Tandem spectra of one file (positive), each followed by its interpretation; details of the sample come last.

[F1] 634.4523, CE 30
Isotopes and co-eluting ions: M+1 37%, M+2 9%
50.9321 28
63.0621 25
71.0864 38 C5H11+
89.0604 100 C4H9O2+
133.0860 53 C6H13O3+
198.1640 30
234.8197 33
284.2381 36 C20H30N+
297.9324 33
469.1210 39
Result: Composition C33H64NO10+; not identified further. Confidence 0.93. tR 728 s.

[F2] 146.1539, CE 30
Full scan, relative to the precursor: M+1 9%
58.0660 25 C3H8N+ (loss of C5H12O)
60.0817 8 C3H10N+ (loss of C5H10O)
86.0971 55 C5H12N+ (loss of C3H8O)
87.0811 9 C5H11O+ (loss of C3H9N)
88.1127 20 C5H14N+ (loss of C3H6O)
100.1125 20 C6H14N+ (loss of C2H6O)
102.0918 14 C5H12NO+ (loss of C3H8)
102.1282 44 C6H16N+ (loss of C2H4O)
104.1074 56 C5H14NO+ (loss of C3H6)
146.1539 100 C8H20NO+ (precursor)
Result: Composition C8H20NO+; not identified further. Likely class: Organonitrogen compounds. Confidence 0.93. tR 747 s.

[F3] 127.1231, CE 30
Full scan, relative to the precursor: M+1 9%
56.0504 18 C3H6N+ (loss of C4H9N)
58.0660 80 C3H8N+ (loss of C4H7N)
59.0693 3
70.0659 22 C4H8N+ (loss of C3H7N)
72.0815 4 C4H10N+ (loss of C3H5N)
88.1126 6 C5H14N+ (loss of C2HN)
99.0809 5
110.0968 4 C7H12N+ (loss of NH3)
125.1074 3
127.1230 100 C7H15N2+ (precursor)
Result: Composition C7H15N2+; not identified further. Confidence 0.97. tR 738 s.

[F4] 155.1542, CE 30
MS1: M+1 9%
58.0660 23 C3H8N+ (loss of C6H11N)
70.0659 5 C4H8N+ (loss of C5H11N)
71.0863 28 C5H11+ (loss of C4H8N2)
72.0815 11 C4H10N+ (loss of C5H9N)
86.0971 11 C5H12N+ (loss of C4H7N)
96.0813 11 C6H10N+ (loss of C3H9N)
98.0969 3 C6H12N+ (loss of C3H7N)
138.1277 4 C9H16N+ (loss of NH3)
153.1386 8
155.1542 100 C9H19N2+ (precursor)
Result: Composition C9H19N2+; not identified further. Confidence 0.98. tR 745 s.

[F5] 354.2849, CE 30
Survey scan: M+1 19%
59.0500 20 C3H7O+
87.0446 14 C4H7O2+
101.0969 9 C6H13O+
103.0758 100 C5H11O2+
214.8240 8
266.3089 9
Result: C17H40NO6+; most likely C17H36O6 as [M+NH4]+. No structure assigned. Likely class: Organooxygen compounds. Confidence 0.92. tR 736 s.
Chance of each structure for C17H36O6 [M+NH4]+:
  CCCCOCCOCCOCOCCOCCOCCCC, p=0.40
  not listed, p=0.60

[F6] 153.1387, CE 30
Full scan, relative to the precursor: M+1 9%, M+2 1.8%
58.0660 77 C3H8N+ (loss of C6H9N)
70.0659 11 C4H8N+ (loss of C5H9N)
71.0863 100 C5H11+ (loss of C4H6N2)
72.0815 37 C4H10N+ (loss of C5H7N)
84.0814 9 C5H10N+ (loss of C4H7N)
86.0970 33 C5H12N+ (loss of C4H5N)
96.0813 14 C6H10N+ (loss of C3H7N)
98.0969 11 C6H12N+ (loss of C3H5N)
138.1277 13
153.1385 30 C9H17N2+ (precursor)
Result: Composition C9H17N2+; not identified further. Confidence 0.99. tR 740 s.

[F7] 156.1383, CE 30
58.0660 90 C3H8N+ (loss of C6H10O)
70.0659 20 C4H8N+ (loss of C5H10O)
71.0863 100 C5H11+ (loss of C4H7NO)
72.0815 39 C4H10N+ (loss of C5H8O)
86.0970 37 C5H12N+ (loss of C4H6O)
96.0813 46 C6H10N+ (loss of C3H8O)
98.0969 11 C6H12N+ (loss of C3H6O)
138.1277 15 C9H16N+ (loss of H2O)
153.1385 13
156.1382 17 C9H18NO+ (precursor)
Result: C9H18NO+; most likely C9H17NO as [M+H]+. No structure assigned. Confidence 0.91. tR 740 s.

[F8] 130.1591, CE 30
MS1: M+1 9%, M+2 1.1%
56.0504 11
58.0660 54 C3H8N+ (loss of C5H12)
70.0659 14
72.0815 59 C4H10N+ (loss of C4H10)
86.0970 100 C5H12N+ (loss of C3H8)
88.1126 30 C5H14N+ (loss of C3H6)
90.0919 90
115.1358 10
127.1231 43
130.1591 44 C8H20N+ (precursor)
Result: Composition C8H20N+; not identified further. Likely class: Organonitrogen compounds. Confidence 0.95. tR 728 s.
Chance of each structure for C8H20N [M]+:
  diethyl-methyl-propylazanium, CCC[N+](C)(CC)CC, p=0.06
  Tetraethylammonium, CC[N+](CC)(CC)CC, p=0.04
  not listed, p=0.90

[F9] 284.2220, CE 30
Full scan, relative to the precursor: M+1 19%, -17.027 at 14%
83.0862 56 C6H11+
99.9937 44
109.1019 59 C8H13+ (loss of C8H17NO3)
111.1172 60 C8H15+ (loss of C8H15NO3)
135.1172 45 C10H15+ (loss of C6H15NO3)
169.8418 48
193.1220 57
249.1852 100 C16H25O2+ (loss of H2O + NH3)
267.1950 49
284.2216 54 C16H30NO3+ (precursor)
Result: Composition C16H30NO3+; not identified further. Confidence 0.93. tR 744 s.

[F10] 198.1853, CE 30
71.0863 92 C5H11+ (loss of C7H13NO)
83.0863 13 C6H11+ (loss of C6H13NO)
98.0969 56 C6H12N+ (loss of C6H12O)
100.1125 100 C6H14N+ (loss of C6H10O)
127.1232 54
138.1276 20 C9H16N+ (loss of C3H8O)
155.1542 18
175.9850 13
176.9832 25
198.1850 21 C12H24NO+ (precursor)
Result: C12H24NO+; most likely C12H23NO as [M+H]+. No structure assigned. Confidence 0.93. tR 745 s.

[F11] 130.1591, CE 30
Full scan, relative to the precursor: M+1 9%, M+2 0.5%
58.0660 49 C3H8N+ (loss of C5H12)
70.0659 11
72.0815 64 C4H10N+ (loss of C4H10)
86.0970 100 C5H12N+ (loss of C3H8)
88.1126 30 C5H14N+ (loss of C3H6)
90.0919 94
100.1125 10 C6H14N+ (loss of C2H6)
115.1358 10
127.1230 40
130.1590 46 C8H20N+ (precursor)
Result: Composition C8H20N+; not identified further. Likely class: Organonitrogen compounds. Confidence 0.95. tR 740 s.
Chance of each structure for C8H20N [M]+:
  diethyl-methyl-propylazanium, CCC[N+](C)(CC)CC, p=0.06
  Tetraethylammonium, CC[N+](CC)(CC)CC, p=0.04
  not listed, p=0.90

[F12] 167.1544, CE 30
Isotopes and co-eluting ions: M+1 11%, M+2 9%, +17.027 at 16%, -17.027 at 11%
71.0863 85 C5H11+ (loss of C5H8N2)
72.0815 76 C4H10N+ (loss of C6H9N)
83.0861 17 C6H11+ (loss of C4H8N2)
84.0814 25 C5H10N+ (loss of C5H9N)
86.0970 100 C5H12N+ (loss of C5H7N)
100.1125 85 C6H14N+ (loss of C4H5N)
110.0968 28 C7H12N+ (loss of C3H7N)
123.1170 44 C9H15+ (loss of CH4N2)
141.1273 53
167.1543 18 C10H19N2+ (precursor)
Result: Composition C10H19N2+; not identified further. Confidence 0.93. tR 745 s.

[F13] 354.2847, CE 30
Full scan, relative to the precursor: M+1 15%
59.0500 16 C3H7O+
70.0285 6
87.0445 7 C4H7O2+
101.0964 8 C6H13O+
103.0758 100 C5H11O2+
121.0632 7
149.9013 7
259.0844 9
Result: C17H40NO6+; most likely C17H36O6 as [M+NH4]+. No structure assigned. Likely class: Organooxygen compounds. Confidence 0.91. tR 724 s.
Chance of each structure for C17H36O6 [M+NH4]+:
  CCCCOCCOCCOCOCCOCCOCCCC, p=0.40
  not listed, p=0.60

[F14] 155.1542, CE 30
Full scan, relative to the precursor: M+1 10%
58.0660 24 C3H8N+ (loss of C6H11N)
70.0659 5 C4H8N+ (loss of C5H11N)
71.0863 30 C5H11+ (loss of C4H8N2)
72.0815 11 C4H10N+ (loss of C5H9N)
86.0970 11 C5H12N+ (loss of C4H7N)
96.0813 11 C6H10N+ (loss of C3H9N)
98.0969 3 C6H12N+ (loss of C3H7N)
138.1277 4 C9H16N+ (loss of NH3)
153.1385 7
155.1542 100 C9H19N2+ (precursor)
Result: Composition C9H19N2+; not identified further. Confidence 0.98. tR 733 s.

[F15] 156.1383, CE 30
58.0660 84 C3H8N+ (loss of C6H10O)
70.0659 20 C4H8N+ (loss of C5H10O)
71.0863 100 C5H11+ (loss of C4H7NO)
72.0815 36 C4H10N+ (loss of C5H8O)
86.0970 37 C5H12N+ (loss of C4H6O)
96.0813 39 C6H10N+ (loss of C3H8O)
98.0969 12 C6H12N+ (loss of C3H6O)
138.1277 15 C9H16N+ (loss of H2O)
153.1384 13
156.1381 16 C9H18NO+ (precursor)
Result: C9H18NO+; most likely C9H17NO as [M+H]+. No structure assigned. Confidence 0.91. tR 728 s.

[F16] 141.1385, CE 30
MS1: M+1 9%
56.0504 8 C3H6N+ (loss of C5H11N)
57.0708 3 C4H9+ (loss of C4H8N2)
58.0660 47 C3H8N+ (loss of C5H9N)
70.0659 4 C4H8N+ (loss of C4H9N)
72.0815 19 C4H10N+ (loss of C4H7N)
84.0814 11 C5H10N+ (loss of C3H7N)
86.0971 2 C5H12N+ (loss of C3H5N)
102.1281 7 C6H16N+ (loss of C2HN)
139.1227 2
141.1385 100 C8H17N2+ (precursor)
Result: C8H17N2+; most likely C8H16N2 as [M+H]+. No structure assigned. Confidence 0.72. tR 724 s.

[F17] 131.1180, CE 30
58.0660 12 C3H8N+ (loss of C3H7NO)
72.0815 60 C4H10N+ (loss of C2H5NO)
73.0655 5 C4H9O+ (loss of C2H6N2)
86.0970 100 C5H12N+ (loss of CH3NO)
87.1003 6
88.1126 27 C5H14N+ (loss of HNCO)
90.0919 94 C4H12NO+ (loss of C2H3N)
100.1125 10
114.1280 8
115.1360 8
Result: Composition C6H15N2O+; not identified further. Likely class: Organonitrogen compounds. Confidence 1.00. tR 740 s.

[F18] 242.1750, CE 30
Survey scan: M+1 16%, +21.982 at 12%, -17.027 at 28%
59.0500 21 C3H7O+ (loss of C10H17NO2)
81.0704 21 C6H9+ (loss of C7H15NO3)
98.9758 22
102.1281 100
103.0761 27 C5H11O2+ (loss of C8H13NO)
123.0805 24 C8H11O+ (loss of C5H13NO2)
131.9711 25
207.1391 33 C13H19O2+ (loss of H2O + NH3)
Result: Ion formula probably C13H24NO3+. Confidence 0.84. tR 731 s.

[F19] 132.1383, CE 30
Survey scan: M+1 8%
58.0660 5 C3H8N+ (loss of C4H10O)
72.0815 33 C4H10N+ (loss of C3H8O)
86.0970 56 C5H12N+ (loss of C2H6O)
88.1127 13 C5H14N+ (loss of C2H4O)
90.0919 50 C4H12NO+ (loss of C3H6)
100.1125 5 C6H14N+ (loss of CH4O)
114.1280 4 C7H16N+ (loss of H2O)
115.1360 5
130.1591 21
132.1383 100 C7H18NO+ (precursor)
Result: Composition C7H18NO+; not identified further. Likely class: Organonitrogen compounds. Confidence 1.00. tR 733 s.

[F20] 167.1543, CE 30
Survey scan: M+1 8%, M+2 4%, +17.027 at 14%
71.0863 75 C5H11+ (loss of C5H8N2)
72.0815 72 C4H10N+ (loss of C6H9N)
83.0862 17 C6H11+ (loss of C4H8N2)
84.0814 25 C5H10N+ (loss of C5H9N)
86.0970 100 C5H12N+ (loss of C5H7N)
100.1125 82 C6H14N+ (loss of C4H5N)
110.0968 23 C7H12N+ (loss of C3H7N)
123.1170 47 C9H15+ (loss of CH4N2)
141.1273 56
167.1542 17 C10H19N2+ (precursor)
Result: Composition C10H19N2+; not identified further. Confidence 0.93. tR 733 s.

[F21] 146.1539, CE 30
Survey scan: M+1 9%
58.0660 29 C3H8N+ (loss of C5H12O)
86.0971 56 C5H12N+ (loss of C3H8O)
87.0811 11 C5H11O+ (loss of C3H9N)
88.0764 7 C4H10NO+ (loss of C4H10)
88.1127 16 C5H14N+ (loss of C3H6O)
100.1126 18 C6H14N+ (loss of C2H6O)
102.0919 14 C5H12NO+ (loss of C3H8)
102.1282 32 C6H16N+ (loss of C2H4O)
104.1074 58 C5H14NO+ (loss of C3H6)
146.1539 100 C8H20NO+ (precursor)
Result: Composition C8H20NO+; not identified further. Likely class: Organonitrogen compounds. Confidence 0.93. tR 735 s.

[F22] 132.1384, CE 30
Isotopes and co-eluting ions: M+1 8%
58.0660 6 C3H8N+ (loss of C4H10O)
72.0815 31 C4H10N+ (loss of C3H8O)
86.0970 53 C5H12N+ (loss of C2H6O)
88.1127 11 C5H14N+ (loss of C2H4O)
90.0919 52 C4H12NO+ (loss of C3H6)
100.1125 5 C6H14N+ (loss of CH4O)
114.1280 4 C7H16N+ (loss of H2O)
115.1360 5
130.1591 18
132.1383 100 C7H18NO+ (precursor)
Result: Composition C7H18NO+; not identified further. Likely class: Organonitrogen compounds. Confidence 1.00. tR 745 s.

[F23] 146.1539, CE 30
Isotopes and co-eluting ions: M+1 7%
58.0660 31 C3H8N+ (loss of C5H12O)
86.0970 66 C5H12N+ (loss of C3H8O)
87.0810 13 C5H11O+ (loss of C3H9N)
88.0762 8 C4H10NO+ (loss of C4H10)
88.1127 15 C5H14N+ (loss of C3H6O)
100.1125 23 C6H14N+ (loss of C2H6O)
102.0917 17 C5H12NO+ (loss of C3H8)
102.1282 31 C6H16N+ (loss of C2H4O)
104.1074 62 C5H14NO+ (loss of C3H6)
146.1539 100 C8H20NO+ (precursor)
Result: Composition C8H20NO+; not identified further. Likely class: Organonitrogen compounds. Confidence 0.93. tR 723 s.

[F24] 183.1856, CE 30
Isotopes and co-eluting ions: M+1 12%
57.0707 2 C4H9+ (loss of C7H14N2)
71.0863 17 C5H11+ (loss of C6H12N2)
84.0815 5 C5H10N+ (loss of C6H13N)
86.0971 18 C5H12N+ (loss of C6H11N)
98.0970 4 C6H12N+ (loss of C5H11N)
100.1126 21 C6H14N+ (loss of C5H9N)
113.1075 2 C6H13N2+ (loss of C5H10)
124.1122 7 C8H14N+ (loss of C3H9N)
125.1077 4 C7H13N2+ (loss of C4H10)
183.1855 100 C11H23N2+ (precursor)
Result: Composition C11H23N2+; not identified further. Confidence 0.99. tR 738 s.

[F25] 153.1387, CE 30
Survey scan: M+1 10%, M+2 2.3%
57.0708 9 C4H9+ (loss of C5H8N2)
58.0660 80 C3H8N+ (loss of C6H9N)
70.0659 11 C4H8N+ (loss of C5H9N)
71.0863 100 C5H11+ (loss of C4H6N2)
72.0815 39 C4H10N+ (loss of C5H7N)
86.0970 37 C5H12N+ (loss of C4H5N)
96.0812 14 C6H10N+ (loss of C3H7N)
98.0969 11 C6H12N+ (loss of C3H5N)
138.1277 12
153.1385 27 C9H17N2+ (precursor)
Result: Composition C9H17N2+; not identified further. Confidence 0.99. tR 728 s.

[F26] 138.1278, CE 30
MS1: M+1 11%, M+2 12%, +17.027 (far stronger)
56.0504 18 C3H6N+ (loss of C6H10)
57.0708 8 C4H9+ (loss of C5H7N)
58.0660 100 C3H8N+ (loss of C6H8)
70.0659 10 C4H8N+ (loss of C5H8)
72.0815 40 C4H10N+ (loss of C5H6)
84.0814 24 C5H10N+ (loss of C4H6)
93.0374 7
136.0617 4
136.1120 5
138.1278 24 C9H16N+ (precursor)
Result: Composition C9H16N+; not identified further. Confidence 0.99. tR 743 s.

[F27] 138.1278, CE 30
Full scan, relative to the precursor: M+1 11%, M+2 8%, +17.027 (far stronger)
55.0551 4 C4H7+ (loss of C5H9N)
56.0504 20 C3H6N+ (loss of C6H10)
57.0708 6 C4H9+ (loss of C5H7N)
58.0660 100 C3H8N+ (loss of C6H8)
70.0659 10 C4H8N+ (loss of C5H8)
72.0815 42 C4H10N+ (loss of C5H6)
84.0814 25 C5H10N+ (loss of C4H6)
86.0971 4 C5H12N+ (loss of C4H4)
93.0374 8
138.1277 21 C9H16N+ (precursor)
Result: Composition C9H16N+; not identified further. Confidence 0.99. tR 732 s.

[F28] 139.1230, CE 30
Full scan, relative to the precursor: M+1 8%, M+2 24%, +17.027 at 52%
56.0504 18 C3H6N+ (loss of C5H9N)
57.0708 7 C4H9+ (loss of C4H6N2)
58.0660 100 C3H8N+ (loss of C5H7N)
67.0550 2
70.0659 8 C4H8N+ (loss of C4H7N)
72.0815 40 C4H10N+ (loss of C4H5N)
84.0814 25 C5H10N+ (loss of C3H5N)
86.0970 4 C5H12N+ (loss of C3H3N)
124.1122 4
139.1228 5 C8H15N2+ (precursor)
Result: Composition C8H15N2+; not identified further. Confidence 1.00. tR 732 s.

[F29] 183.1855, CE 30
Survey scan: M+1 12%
57.0708 2 C4H9+ (loss of C7H14N2)
69.0707 2 C5H9+ (loss of C6H14N2)
71.0863 16 C5H11+ (loss of C6H12N2)
84.0814 6 C5H10N+ (loss of C6H13N)
86.0970 17 C5H12N+ (loss of C6H11N)
98.0968 5 C6H12N+ (loss of C5H11N)
100.1125 19 C6H14N+ (loss of C5H9N)
124.1122 7 C8H14N+ (loss of C3H9N)
125.1074 5 C7H13N2+ (loss of C4H10)
183.1855 100 C11H23N2+ (precursor)
Result: Composition C11H23N2+; not identified further. Confidence 0.99. tR 726 s.

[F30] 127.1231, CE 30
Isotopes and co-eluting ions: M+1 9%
56.0504 19 C3H6N+ (loss of C4H9N)
58.0660 83 C3H8N+ (loss of C4H7N)
59.0693 3
70.0659 22 C4H8N+ (loss of C3H7N)
72.0815 5 C4H10N+ (loss of C3H5N)
88.1126 6 C5H14N+ (loss of C2HN)
99.0809 5
110.0968 5 C7H12N+ (loss of NH3)
125.1074 3
127.1230 100 C7H15N2+ (precursor)
Result: Composition C7H15N2+; not identified further. Confidence 0.97. tR 726 s.

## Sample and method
Source: Homo sapiens
MS platform: Thermo Q Exactive Orbitrap
Material: cultured cells
Strain: mobilized peripheral blood CD34+ cells
This injection: chromatography: Reversed phase; ACQUITY UPLC HSS T3 (150 x 2.1mm,1.8um); group: mPB-CD34+
Dataset: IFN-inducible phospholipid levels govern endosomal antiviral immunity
